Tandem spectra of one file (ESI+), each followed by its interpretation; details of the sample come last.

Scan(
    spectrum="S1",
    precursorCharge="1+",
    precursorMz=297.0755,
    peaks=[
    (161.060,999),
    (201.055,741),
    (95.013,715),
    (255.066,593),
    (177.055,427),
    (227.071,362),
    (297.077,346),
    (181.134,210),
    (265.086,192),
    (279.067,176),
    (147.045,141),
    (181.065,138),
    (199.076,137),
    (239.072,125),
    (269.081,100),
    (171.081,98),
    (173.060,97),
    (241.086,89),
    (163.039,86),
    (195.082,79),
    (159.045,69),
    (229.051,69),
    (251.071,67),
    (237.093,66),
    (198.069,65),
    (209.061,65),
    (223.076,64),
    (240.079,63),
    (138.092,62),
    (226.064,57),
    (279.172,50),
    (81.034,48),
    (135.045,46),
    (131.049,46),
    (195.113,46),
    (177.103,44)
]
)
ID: Assigned ions: 201.055 C12H9O3+, 161.060 C10H9O2+, 95.013 C5H3O2+. Ion formula C17H13O5+; adduct and structure open. Observed at 10.1 min.

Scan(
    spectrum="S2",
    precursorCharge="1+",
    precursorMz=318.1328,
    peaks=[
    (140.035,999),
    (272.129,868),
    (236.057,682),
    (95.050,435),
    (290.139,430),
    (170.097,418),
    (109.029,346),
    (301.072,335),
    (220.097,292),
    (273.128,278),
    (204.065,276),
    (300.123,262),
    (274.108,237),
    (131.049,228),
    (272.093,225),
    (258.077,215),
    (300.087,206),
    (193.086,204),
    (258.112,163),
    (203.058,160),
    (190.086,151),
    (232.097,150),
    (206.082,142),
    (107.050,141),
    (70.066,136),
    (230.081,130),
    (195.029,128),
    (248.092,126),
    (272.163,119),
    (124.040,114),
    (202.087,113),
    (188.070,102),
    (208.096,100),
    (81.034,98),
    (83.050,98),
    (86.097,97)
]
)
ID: Assigned ions: 272.129 C16H18NO3+, 236.057 C11H10NO5+, 140.035 C6H6NO3+, 95.050 C6H7O+. Likely formula C17H19NO5 ([M+H]+, ion C17H20NO5+). Observed at 10.2 min.

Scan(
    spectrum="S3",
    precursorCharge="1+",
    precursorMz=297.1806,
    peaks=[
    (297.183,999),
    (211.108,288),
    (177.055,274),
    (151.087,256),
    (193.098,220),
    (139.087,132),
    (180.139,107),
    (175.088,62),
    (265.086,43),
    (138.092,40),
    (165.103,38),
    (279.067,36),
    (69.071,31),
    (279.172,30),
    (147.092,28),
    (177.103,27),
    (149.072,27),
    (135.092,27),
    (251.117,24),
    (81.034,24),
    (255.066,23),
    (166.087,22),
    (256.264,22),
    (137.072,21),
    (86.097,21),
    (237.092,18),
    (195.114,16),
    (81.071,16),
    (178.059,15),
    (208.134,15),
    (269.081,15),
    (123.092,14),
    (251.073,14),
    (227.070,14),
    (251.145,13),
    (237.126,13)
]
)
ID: Main product ions: 211.108 C10H15N2O3+, 151.087 C8H11N2O+. Likely formula C15H24N2O4 ([M+H]+, ion C15H25N2O4+). Observed at 10.3 min.

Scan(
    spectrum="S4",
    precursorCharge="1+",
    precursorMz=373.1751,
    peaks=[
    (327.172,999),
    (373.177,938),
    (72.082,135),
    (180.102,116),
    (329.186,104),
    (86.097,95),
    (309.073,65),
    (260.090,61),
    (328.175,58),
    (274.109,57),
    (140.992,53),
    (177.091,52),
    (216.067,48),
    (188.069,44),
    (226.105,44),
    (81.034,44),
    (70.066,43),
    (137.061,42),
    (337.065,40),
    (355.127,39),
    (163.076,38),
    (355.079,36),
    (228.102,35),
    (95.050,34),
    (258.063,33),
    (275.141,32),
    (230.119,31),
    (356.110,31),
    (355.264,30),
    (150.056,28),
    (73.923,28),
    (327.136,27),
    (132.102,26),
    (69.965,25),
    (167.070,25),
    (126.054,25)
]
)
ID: Main product ions: 329.186 C19H25N2O3+, 327.172 C19H23N2O3+, 72.082 C4H10N+. Likely formula C20H24N2O5 ([M+H]+, ion C20H25N2O5+). Observed at 10.3 min.

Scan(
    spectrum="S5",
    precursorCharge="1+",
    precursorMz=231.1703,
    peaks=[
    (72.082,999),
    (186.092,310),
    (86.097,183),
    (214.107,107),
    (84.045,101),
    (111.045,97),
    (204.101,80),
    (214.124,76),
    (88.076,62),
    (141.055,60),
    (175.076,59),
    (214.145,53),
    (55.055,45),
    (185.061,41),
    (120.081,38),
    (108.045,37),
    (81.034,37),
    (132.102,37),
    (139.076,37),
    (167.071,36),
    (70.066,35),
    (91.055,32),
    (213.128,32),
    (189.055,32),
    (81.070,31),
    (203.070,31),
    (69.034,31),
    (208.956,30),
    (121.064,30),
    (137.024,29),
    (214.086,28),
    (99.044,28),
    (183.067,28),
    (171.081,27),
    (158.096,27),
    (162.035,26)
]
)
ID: Peaks explained: 111.045 C6H7O2+, 86.097 C5H12N+, 84.045 C4H6NO+, 72.082 C4H10N+. Likely formula C11H22N2O3 ([M+H]+, ion C11H23N2O3+). Likely class: Carboxylic acids and derivatives. Observed at 10.5 min.

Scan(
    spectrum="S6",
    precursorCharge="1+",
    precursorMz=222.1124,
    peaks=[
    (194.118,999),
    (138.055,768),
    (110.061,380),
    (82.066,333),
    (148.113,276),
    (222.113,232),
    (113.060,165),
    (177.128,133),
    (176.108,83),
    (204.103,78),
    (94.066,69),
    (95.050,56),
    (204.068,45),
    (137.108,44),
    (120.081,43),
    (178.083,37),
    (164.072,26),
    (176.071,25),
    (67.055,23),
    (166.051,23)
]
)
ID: Main product ions: 194.118 C11H16NO2+, 138.055 C7H8NO2+. Likely formula C12H15NO3 ([M+H]+, ion C12H16NO3+). Observed at 10.2 min.
Candidates for C12H15NO3 [M+H]+, with the chance of each: 42% CCC(C)C1C(=O)OCc2ccc(C=O)n21 | 3% Cc1ccc(C=O)n1C1C(=O)OC(C)C1C (in silico) | 55% none of these

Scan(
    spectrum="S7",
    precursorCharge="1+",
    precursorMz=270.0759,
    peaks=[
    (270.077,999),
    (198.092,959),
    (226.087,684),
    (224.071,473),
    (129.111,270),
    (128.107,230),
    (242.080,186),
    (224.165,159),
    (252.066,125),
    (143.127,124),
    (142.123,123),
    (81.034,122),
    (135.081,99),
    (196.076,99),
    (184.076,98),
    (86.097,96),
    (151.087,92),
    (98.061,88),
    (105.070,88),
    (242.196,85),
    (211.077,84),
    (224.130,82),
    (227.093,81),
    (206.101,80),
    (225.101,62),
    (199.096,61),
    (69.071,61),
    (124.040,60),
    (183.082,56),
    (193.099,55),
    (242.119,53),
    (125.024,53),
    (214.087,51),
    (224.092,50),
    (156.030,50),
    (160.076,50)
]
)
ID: Assigned ions: 252.066 C15H10NO3+, 226.087 C14H12NO2+, 224.071 C14H10NO2+, 198.092 C13H12NO+. Ion formula C15H12NO4+; adduct and structure open. Observed at 10.2 min.

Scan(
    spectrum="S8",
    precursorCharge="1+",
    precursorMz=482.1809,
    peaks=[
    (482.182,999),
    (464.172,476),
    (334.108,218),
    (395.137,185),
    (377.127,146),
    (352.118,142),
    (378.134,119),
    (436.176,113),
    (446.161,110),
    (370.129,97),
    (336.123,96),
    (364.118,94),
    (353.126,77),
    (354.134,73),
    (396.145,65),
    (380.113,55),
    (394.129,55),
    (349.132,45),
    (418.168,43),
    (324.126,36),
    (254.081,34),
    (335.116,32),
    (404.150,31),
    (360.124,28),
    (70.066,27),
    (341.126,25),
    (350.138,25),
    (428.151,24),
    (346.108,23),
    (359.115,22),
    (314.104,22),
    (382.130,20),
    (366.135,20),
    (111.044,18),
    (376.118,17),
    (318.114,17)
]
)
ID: Fragments: 464.172 C26H26NO7+, 352.118 C20H18NO5+, 334.108 C20H16NO4+. Ion formula C26H28NO8+; adduct and structure open. Observed at 10.2 min.

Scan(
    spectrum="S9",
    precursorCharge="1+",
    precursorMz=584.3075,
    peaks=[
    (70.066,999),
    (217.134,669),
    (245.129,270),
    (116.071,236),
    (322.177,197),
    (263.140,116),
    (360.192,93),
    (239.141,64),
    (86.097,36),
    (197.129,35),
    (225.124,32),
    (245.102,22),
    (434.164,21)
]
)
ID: Main product ions: 245.129 C14H17N2O2+, 217.134 C13H17N2O+, 70.066 C4H8N+. Likely formula C30H41N5O7 ([M+H]+, ion C30H42N5O7+). Likely class: Polypeptides. Observed at 10.2 min.
Candidates for C30H41N5O7 [M+H]+, with the chance of each: 12% CCC(C)C(NC(=O)C1CCC(=O)N1)C(=O)N1CCCC1C(=O)NC(Cc1ccccc1)C(=O)N1CCCC1C(=O)O (in silico) | 88% none of these

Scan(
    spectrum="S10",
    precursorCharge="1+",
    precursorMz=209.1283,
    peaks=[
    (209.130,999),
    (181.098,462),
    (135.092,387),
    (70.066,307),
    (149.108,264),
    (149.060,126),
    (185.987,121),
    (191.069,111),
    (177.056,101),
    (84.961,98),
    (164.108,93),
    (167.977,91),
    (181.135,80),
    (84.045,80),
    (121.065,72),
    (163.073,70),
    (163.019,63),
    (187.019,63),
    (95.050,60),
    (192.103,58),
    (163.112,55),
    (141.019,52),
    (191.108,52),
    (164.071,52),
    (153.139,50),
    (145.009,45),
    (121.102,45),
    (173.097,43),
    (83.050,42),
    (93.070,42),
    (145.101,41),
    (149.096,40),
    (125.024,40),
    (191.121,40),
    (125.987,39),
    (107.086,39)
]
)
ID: Assigned ions: 181.098 C9H13N2O2+, 149.108 C9H13N2+, 135.092 C8H11N2+, 70.066 C4H8N+. Ion formula C11H17N2O2+; adduct and structure open. Observed at 10.1 min.

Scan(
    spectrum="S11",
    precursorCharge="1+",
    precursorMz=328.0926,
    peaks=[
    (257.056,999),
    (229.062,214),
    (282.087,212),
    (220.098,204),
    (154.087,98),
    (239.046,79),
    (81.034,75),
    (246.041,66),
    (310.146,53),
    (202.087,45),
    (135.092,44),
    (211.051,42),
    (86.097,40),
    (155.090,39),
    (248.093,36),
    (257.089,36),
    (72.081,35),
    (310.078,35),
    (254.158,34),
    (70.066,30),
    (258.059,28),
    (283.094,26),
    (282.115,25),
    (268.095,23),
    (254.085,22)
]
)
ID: Assigned ions: 257.056 C13H9N2O4+, 229.062 C12H9N2O3+. Ion C16H14N3O5+; neutral C16H13N3O5, RDBE 12; structure open. Observed at 10.4 min.

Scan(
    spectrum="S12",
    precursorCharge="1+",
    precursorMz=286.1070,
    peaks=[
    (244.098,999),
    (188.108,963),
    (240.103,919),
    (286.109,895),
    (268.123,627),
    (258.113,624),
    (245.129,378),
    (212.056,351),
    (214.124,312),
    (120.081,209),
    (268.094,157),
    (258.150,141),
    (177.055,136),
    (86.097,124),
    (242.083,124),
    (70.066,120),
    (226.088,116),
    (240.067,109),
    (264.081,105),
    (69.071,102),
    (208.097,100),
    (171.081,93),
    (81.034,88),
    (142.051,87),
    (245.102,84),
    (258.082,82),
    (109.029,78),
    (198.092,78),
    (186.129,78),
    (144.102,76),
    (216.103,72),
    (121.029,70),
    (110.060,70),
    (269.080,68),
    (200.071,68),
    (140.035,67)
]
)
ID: Peaks explained: 258.113 C15H16NO3+, 244.098 C14H14NO3+, 240.103 C15H14NO2+, 214.124 C14H16NO+, 188.108 C12H14NO+, 120.081 C8H10N+. Ion formula probably C16H16NO4+. Observed at 10.2 min.

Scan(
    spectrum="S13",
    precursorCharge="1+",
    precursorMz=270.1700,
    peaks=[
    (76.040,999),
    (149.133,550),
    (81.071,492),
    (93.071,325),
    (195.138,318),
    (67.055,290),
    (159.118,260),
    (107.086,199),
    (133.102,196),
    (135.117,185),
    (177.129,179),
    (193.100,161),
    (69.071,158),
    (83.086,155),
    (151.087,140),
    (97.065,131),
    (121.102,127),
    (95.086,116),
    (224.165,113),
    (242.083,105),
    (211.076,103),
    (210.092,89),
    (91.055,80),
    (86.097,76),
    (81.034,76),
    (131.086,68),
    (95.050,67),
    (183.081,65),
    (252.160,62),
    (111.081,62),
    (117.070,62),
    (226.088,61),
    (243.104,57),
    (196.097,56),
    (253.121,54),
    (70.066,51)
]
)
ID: Fragment formulas: 149.133 C11H17+, 81.071 C6H9+, 76.040 C2H6NO2+. Ion formula C14H24NO4+; adduct and structure open. Likely class: Carboxylic acids and derivatives. Observed at 10.4 min.

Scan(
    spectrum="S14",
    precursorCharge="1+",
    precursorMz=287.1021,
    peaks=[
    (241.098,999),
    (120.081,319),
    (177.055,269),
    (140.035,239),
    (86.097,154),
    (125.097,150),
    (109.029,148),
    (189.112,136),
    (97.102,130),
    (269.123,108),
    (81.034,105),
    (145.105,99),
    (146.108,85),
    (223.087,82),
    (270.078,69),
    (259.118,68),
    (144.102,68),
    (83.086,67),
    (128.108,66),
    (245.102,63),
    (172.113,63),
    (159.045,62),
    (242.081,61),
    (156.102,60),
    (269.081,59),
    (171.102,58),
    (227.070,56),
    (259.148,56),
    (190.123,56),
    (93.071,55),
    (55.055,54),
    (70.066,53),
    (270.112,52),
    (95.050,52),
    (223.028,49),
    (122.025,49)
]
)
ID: Best formula C15H14N2O4 as [M+H]+; not identified further. Observed at 10.3 min.

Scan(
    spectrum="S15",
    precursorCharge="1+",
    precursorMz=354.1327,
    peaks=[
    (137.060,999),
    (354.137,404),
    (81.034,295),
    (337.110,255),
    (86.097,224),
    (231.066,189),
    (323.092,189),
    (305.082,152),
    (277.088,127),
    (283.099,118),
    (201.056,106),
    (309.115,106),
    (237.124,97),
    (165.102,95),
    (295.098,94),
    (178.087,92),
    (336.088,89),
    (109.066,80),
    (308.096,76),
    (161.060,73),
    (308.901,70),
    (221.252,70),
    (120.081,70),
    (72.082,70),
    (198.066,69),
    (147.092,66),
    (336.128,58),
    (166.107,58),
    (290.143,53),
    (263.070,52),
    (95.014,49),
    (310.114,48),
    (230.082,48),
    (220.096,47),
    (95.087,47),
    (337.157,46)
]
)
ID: Peaks explained: 137.060 C8H9O2+, 81.034 C5H5O+. Ion formula C20H20NO5+; adduct and structure open. Observed at 10.1 min.

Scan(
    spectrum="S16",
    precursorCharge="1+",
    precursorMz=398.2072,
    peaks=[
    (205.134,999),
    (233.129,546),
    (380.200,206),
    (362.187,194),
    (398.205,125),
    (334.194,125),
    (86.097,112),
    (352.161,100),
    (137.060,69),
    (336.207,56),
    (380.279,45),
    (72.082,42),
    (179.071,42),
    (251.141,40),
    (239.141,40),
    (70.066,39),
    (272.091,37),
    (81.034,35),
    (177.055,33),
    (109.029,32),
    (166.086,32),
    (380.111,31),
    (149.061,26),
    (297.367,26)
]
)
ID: Likely formula C22H27N3O4 ([M+H]+, ion C22H28N3O4+). Observed at 10.3 min.

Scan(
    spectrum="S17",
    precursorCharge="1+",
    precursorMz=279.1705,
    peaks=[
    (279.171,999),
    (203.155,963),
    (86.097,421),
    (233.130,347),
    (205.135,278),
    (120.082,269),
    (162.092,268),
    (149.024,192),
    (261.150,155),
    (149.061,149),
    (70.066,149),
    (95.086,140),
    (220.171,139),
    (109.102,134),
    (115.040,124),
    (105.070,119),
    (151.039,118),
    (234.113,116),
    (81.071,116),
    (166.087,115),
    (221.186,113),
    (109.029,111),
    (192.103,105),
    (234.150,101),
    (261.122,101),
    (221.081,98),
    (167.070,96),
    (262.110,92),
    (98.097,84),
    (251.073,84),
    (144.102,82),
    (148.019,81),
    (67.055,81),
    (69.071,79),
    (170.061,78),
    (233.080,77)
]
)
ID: Ion formula probably C15H23N2O3+. This ion alone may not settle the call. Observed at 10.3 min.

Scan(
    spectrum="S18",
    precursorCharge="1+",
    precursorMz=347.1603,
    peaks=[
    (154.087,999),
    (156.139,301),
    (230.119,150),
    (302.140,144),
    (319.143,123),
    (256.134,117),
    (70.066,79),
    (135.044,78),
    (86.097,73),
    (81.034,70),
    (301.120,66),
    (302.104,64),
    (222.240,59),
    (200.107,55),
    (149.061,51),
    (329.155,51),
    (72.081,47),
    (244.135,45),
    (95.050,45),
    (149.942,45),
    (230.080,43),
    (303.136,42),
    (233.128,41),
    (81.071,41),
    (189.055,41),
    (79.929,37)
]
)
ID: Main product ions: 156.139 C9H18NO+, 154.087 C8H12NO2+. Ion formula C18H23N2O5+; adduct and structure open. Observed at 10.1 min.

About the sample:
Source given for the study: cereal vinegar sediment (food)
Mass spectrometer: Q Exactive HF-X
Method: positive mode, HSS T3, Q Exactive HF-X
Extract: 80% methanol
Material: cereal vinegar sediment
Project: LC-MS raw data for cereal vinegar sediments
